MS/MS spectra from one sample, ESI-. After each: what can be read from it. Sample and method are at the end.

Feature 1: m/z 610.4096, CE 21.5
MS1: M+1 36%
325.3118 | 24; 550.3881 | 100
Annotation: Lipid: LPC 21:0 (C29H60NO7P, [M+HCOO]-). RT 490 s.
Assigned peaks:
- 550.3881: C28H57NO7P- loss of C2H4O2
- 325.3118: C21H41O2-

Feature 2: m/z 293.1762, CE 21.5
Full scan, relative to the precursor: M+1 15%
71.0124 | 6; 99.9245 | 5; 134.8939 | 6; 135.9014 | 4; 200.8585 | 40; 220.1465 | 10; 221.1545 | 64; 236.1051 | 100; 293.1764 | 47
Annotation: Ion C17H25O4-, likely [M-H]- of C17H26O4; structure open. RT 42 s.
Assigned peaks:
- 293.1764: C17H25O4- (precursor)
- 236.1051: C13H16O4-•
- 221.1545: C14H21O2- loss of C3H4O2
- 220.1465: C14H20O2-•
Chance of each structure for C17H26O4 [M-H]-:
- CC(C)(C)C1=CC(O)(CCC(=O)O)C=C(C(C)(C)C)C1=O: 0.36
- CCOC(=O)C1=CC(O)(C(C)(C)C)C(=O)C(C(C)(C)C)=C1: 0.04
- (3,5-ditert-butyl-4-hydroxyphenyl) 3-hydroxypropanoate, CC(C)(C)c1cc(OC(=O)CCO)cc(C(C)(C)C)c1O: 0.04
- not listed: 0.56

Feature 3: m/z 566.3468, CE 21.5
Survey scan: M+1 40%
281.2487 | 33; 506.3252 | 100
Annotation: [M+HCOO]- of LPC 18:1, C26H52NO7P (rule-based lipid annotation). The chain is known only by its carbons and double bonds. RT 198 s.
Assigned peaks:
- 506.3252: C25H49NO7P- loss of C2H4O2
- 281.2487: C18H33O2-

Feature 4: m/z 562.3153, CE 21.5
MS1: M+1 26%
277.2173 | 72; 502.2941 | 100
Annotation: Fragments are those of a lysophosphatidylcholine. Mass fits LPC 18:3, C26H48NO7P, as [M+HCOO]-. RT 102 s.
Assigned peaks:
- 502.2941: C25H45NO7P- loss of C2H4O2
- 277.2173: C18H29O2-

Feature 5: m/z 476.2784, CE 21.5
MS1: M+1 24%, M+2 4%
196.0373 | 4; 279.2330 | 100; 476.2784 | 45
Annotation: Ion C23H43NO7P-, likely [M-H]- of C23H44NO7P; structure open. Class: Glycerophospholipids. RT 144 s.
Assigned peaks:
- 476.2784: C23H43NO7P- (precursor)
- 279.2330: C18H31O2- loss of C5H12NO5P
- 196.0373: C5H11NO5P-

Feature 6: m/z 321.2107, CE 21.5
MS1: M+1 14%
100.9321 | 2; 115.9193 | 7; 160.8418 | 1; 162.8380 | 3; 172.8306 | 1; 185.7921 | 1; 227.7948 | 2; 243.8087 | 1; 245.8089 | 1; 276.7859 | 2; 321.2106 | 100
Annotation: Not annotated. RT 223 s.

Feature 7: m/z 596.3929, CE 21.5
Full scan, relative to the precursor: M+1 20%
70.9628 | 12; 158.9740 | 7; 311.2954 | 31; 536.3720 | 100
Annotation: [M+HCOO]- of LPC 20:0, C28H58NO7P (rule-based lipid annotation). RT 424 s.
Assigned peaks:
- 536.3720: C27H55NO7P- loss of C2H4O2
- 311.2954: C20H39O2-

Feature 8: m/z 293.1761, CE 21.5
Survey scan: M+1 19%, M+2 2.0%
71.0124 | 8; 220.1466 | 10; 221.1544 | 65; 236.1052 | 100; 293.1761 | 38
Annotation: Ion formula C17H25O4-; adduct and structure open. RT 77 s.
Assigned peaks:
- 293.1761: C17H25O4- (precursor)
- 236.1052: C13H16O4-•
- 221.1544: C14H21O2- loss of C3H4O2
- 220.1466: C14H20O2-•

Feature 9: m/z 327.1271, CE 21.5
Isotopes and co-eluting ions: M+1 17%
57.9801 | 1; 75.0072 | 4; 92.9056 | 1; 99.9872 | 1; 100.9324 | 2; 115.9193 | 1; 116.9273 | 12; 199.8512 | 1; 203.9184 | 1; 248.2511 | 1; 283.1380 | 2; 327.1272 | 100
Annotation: Unknown. RT 277 s.

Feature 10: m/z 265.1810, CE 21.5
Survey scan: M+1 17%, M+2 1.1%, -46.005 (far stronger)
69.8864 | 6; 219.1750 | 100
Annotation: Ion formula C16H25O3-; adduct and structure open. RT 217 s.
Assigned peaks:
- 219.1750: C15H23O- loss of CH2O2

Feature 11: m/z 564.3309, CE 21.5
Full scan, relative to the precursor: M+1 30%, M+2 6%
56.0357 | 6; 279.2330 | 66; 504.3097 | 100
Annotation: [M+HCOO]- of LPC 18:2, C26H50NO7P (rule-based lipid annotation). RT 138 s.
Assigned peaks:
- 504.3097: C25H47NO7P- loss of C2H4O2
- 279.2330: C18H31O2-

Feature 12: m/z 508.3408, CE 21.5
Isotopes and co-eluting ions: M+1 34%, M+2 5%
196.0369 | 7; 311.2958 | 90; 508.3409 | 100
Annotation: lysophosphatidylethanolamine; LPE 20:0; C25H52NO7P; [M-H]-. RT 439 s.
Assigned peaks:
- 508.3409: C25H51NO7P- (precursor)
- 311.2958: C20H39O2- loss of C5H12NO5P

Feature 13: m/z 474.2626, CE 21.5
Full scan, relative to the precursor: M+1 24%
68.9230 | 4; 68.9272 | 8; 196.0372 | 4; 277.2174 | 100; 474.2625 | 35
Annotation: [M-H]- of LPE 18:3, C23H42NO7P (rule-based lipid annotation). RT 104 s.
Assigned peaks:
- 474.2625: C23H41NO7P- (precursor)
- 277.2174: C18H29O2- loss of C5H12NO5P
- 196.0372: C5H11NO5P-

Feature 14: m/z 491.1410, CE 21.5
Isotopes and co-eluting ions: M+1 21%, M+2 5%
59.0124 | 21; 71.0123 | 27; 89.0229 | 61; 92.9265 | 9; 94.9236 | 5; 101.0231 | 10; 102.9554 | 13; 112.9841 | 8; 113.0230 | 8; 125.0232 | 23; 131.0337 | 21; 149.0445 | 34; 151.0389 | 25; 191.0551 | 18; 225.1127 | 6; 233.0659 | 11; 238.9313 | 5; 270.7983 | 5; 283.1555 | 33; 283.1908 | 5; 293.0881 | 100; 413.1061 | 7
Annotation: [M+HCOO]-, C19H26O12, COC(=O)c1ccccc1OC1OC(COC2OCC(O)C(O)C2O)C(O)C(O)C1O, Gaultherin [level 2] A positional isomer or stereoisomer could give the same spectrum. (Organic oxygen compounds / Organooxygen compounds). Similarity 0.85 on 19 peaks. RT 57 s.
Assigned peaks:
- 293.0881: C11H17O9- loss of C9H10O5
- 233.0659: C9H13O7-
- 191.0551: C7H11O6-

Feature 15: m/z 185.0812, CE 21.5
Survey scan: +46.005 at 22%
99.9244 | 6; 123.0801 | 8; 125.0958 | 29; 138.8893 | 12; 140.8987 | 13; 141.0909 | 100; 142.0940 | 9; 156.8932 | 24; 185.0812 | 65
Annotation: Unassigned. RT 254 s.

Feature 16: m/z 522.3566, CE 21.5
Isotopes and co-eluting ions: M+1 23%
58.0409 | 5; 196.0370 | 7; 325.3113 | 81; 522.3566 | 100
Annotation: Level 3: LPE 21:0 | C26H54NO7P | [M-H]-. RT 498 s.
Assigned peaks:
- 522.3566: C26H53NO7P- (precursor)
- 325.3113: C21H41O2- loss of C5H12NO5P

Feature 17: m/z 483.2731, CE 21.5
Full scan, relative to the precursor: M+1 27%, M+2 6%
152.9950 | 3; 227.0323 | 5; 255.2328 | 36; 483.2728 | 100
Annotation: Lipid: LPG 16:0 (C22H45O9P, [M-H]-). RT 170 s.
Assigned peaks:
- 483.2728: C22H44O9P- (precursor)
- 255.2328: C16H31O2-
- 227.0323: C6H12O7P-
- 152.9950: C3H6O5P-

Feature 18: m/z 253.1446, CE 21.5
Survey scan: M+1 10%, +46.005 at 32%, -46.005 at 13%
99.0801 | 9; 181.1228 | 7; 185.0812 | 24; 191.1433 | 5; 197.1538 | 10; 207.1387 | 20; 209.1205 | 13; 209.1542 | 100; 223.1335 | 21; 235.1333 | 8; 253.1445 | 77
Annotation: Ion formula C14H21O4-; adduct and structure open. RT 63 s.
Assigned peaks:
- 253.1445: C14H21O4- (precursor)
- 235.1333: C14H19O3- loss of H2O
- 223.1335: C13H19O3- loss of CH2O
- 209.1542: C13H21O2- loss of CO2
- 207.1387: C13H19O2- loss of CH2O2
- 197.1538: C12H21O2- loss of C2O2
- 191.1433: C13H19O- loss of CH2O3
- 185.0812: C9H13O4- loss of C5H8
- 181.1228: C11H17O2- loss of C3H4O2

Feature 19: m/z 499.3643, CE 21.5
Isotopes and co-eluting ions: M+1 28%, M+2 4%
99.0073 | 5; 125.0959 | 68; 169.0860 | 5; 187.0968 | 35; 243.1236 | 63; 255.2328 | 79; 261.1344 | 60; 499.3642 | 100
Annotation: Ion formula C28H51O7-; adduct and structure open. Class: Glycerolipids. RT 427 s.
Assigned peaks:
- 499.3642: C28H51O7- (precursor)
- 261.1344: C12H21O6-
- 255.2328: C16H31O2-
- 243.1236: C12H19O5-
- 187.0968: C9H15O4-
- 169.0860: C9H13O3-

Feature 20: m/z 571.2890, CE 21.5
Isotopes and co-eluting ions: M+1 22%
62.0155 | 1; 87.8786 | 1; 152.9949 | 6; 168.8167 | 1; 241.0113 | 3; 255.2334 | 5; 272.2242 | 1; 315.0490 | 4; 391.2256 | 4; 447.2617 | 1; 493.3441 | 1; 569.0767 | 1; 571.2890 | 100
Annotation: Level 3: LPI 16:0 | C25H49O12P | [M-H]-. RT 145 s.
Assigned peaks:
- 571.2890: C25H48O12P- (precursor)
- 391.2256: C19H36O6P- loss of C6H12O6
- 315.0490: C9H16O10P-
- 255.2334: C16H31O2-
- 241.0113: C6H10O8P-
- 152.9949: C3H6O5P-

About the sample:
Organism: Solanum lycopersicum
MS platform: Thermo Q Exactive Plus Orbitrap
Treatment: control (no waterlogging)
Strain: Moneymaker
Material: roots
Extract: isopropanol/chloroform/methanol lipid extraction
Method: C30 reversed phase, negative mode
Sample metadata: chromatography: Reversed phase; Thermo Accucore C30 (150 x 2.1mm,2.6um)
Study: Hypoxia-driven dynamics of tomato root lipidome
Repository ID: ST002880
